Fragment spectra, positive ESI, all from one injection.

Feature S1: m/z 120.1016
top	58.0654 [C3H8N+ (loss of C2H6O2)], 120.1019 [C5H14NO2+ (precursor)]
high	84.0808 [C5H10N+ (loss of 2 H2O)], 102.0913 [C5H12NO+ (loss of H2O)]
mid	74.0600 [C3H8NO+ (loss of C2H6O)]
low	56.0498 [C3H6N+ (loss of C2H8O2)], 57.0338, 72.0808 [C4H10N+ (loss of CH4O2)], 91.0546, 102.0547
What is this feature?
C5H14NO2+; most likely C5H13NO2 as [M+H]+. No structure assigned. Retention 0.6 min.
Ranked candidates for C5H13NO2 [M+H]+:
  0.16 3-(ethylamino)propane-1,2-diol, CCNCC(O)CO
  0.84 none of these

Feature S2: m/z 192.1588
top	174.1488 [C9H20NO2+ (loss of H2O)], 192.1594 [C9H22NO3+ (precursor)]
mid	98.0964 [C6H12N+ (loss of C3H10O3)], 116.1069 [C6H14NO+ (loss of C3H8O2)], 146.1176, 156.1383 [C9H18NO+ (loss of 2 H2O)]
low	55.0546, 58.0654, 59.0494 [C3H7O+], 86.0600, 87.0440, 98.9840, 114.0913 [C6H12NO+ (loss of C3H10O2)], 116.0706, 128.0703, 134.1175, 138.1276 [C9H16N+ (loss of 3 H2O)], 145.1049, 146.0268, 146.0813, 164.9848, 174.0755
What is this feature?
Neutral formula C9H21NO3 ([M+H]+); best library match Triisopropanolamine, SMILES CC(O)CN(CC(C)O)CC(C)O. Retention 0.7 min.

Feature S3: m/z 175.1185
top	116.0706 [C5H10NO2+ from *CCCC(N)C(=O)O], 175.1189 [C6H15N4O2+ (precursor)]
high	60.0559, 70.0652 [C4H8N+], 158.0924 [C6H12N3O2+ (loss of NH3)]
mid	112.0869 [C5H10N3+ (loss of CH5NO2)], 130.0974 [C5H12N3O+ (loss of CH3NO)]
low	72.0808 [C4H10N+], 113.0710 [C5H9N2O+ (loss of CH6N2O)], 114.1027 [C5H12N3+ (loss of CH3NO2)], 114.8930, 115.0866 [C5H11N2O+ (loss of CH4N2O)], 140.0822, 151.9374, 157.1087 [C6H13N4O+ (loss of H2O)], 158.1181
Annotation?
Neutral formula C6H14N4O2 ([M+H]+); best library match Arginine, SMILES N=C(N)NCCCC(N)C(=O)O. Belongs to Carboxylic acids and derivatives. Retention 0.6 min.

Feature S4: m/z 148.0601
top	84.0443 [C4H6NO+ (loss of CH2O2 + H2O)]
high	102.0549 [C4H8NO2+ (loss of CH2O2)], 130.0498 [C5H8NO3+ (loss of H2O)]
mid	88.0392, 148.0603 [C5H10NO4+ (precursor)]
low	56.0498 [C3H6N+ (loss of C2H4O4)], 85.0284 [C4H5O2+ (loss of CH5NO2)], 86.0600, 88.0756, 112.0755, 120.0114, 130.0862
Identity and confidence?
Putatively glutamic acid (C5H9NO4, [M+H]+): NC(CCC(=O)O)C(=O)O. Compound class: Organic acids and derivatives > Carboxylic acids and derivatives. Retention 0.6 min.

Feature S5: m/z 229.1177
top	229.1182 [C10H17N2O4+ (precursor)]
high	139.0865 [C7H11N2O+ (loss of C3H6O3)]
low	57.0700, 95.0855, 96.0878, 109.1015, 114.0545, 184.0630, 187.9167, 205.9278, 211.1078 [C10H15N2O3+ (loss of H2O)], 211.9386, 212.0901
What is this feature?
Ion formula probably C10H17N2O4+. Retention 0.6 min.
Ranked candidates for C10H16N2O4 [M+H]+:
  0.11 CCc1ncc(C2OC(CO)C(O)C2O)[nH]1 (in silico)
  0.04 CCc1cnc(C2OC(CO)C(O)C2O)[nH]1 (in silico)
  0.03 CC1=CN(C2CC(O)C(CO)O2)C(=O)NC1
  0.82 none of these

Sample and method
Sample origin: Ceratotherium simum
Instrument: Q Exactive
Study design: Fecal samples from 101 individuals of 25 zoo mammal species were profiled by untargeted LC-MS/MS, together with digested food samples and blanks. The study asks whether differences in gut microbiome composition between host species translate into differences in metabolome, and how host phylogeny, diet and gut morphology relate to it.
Run details: method: LC-MS/MS, Q Exactive, DDA; extract: 50% methanol; material: feces
Project: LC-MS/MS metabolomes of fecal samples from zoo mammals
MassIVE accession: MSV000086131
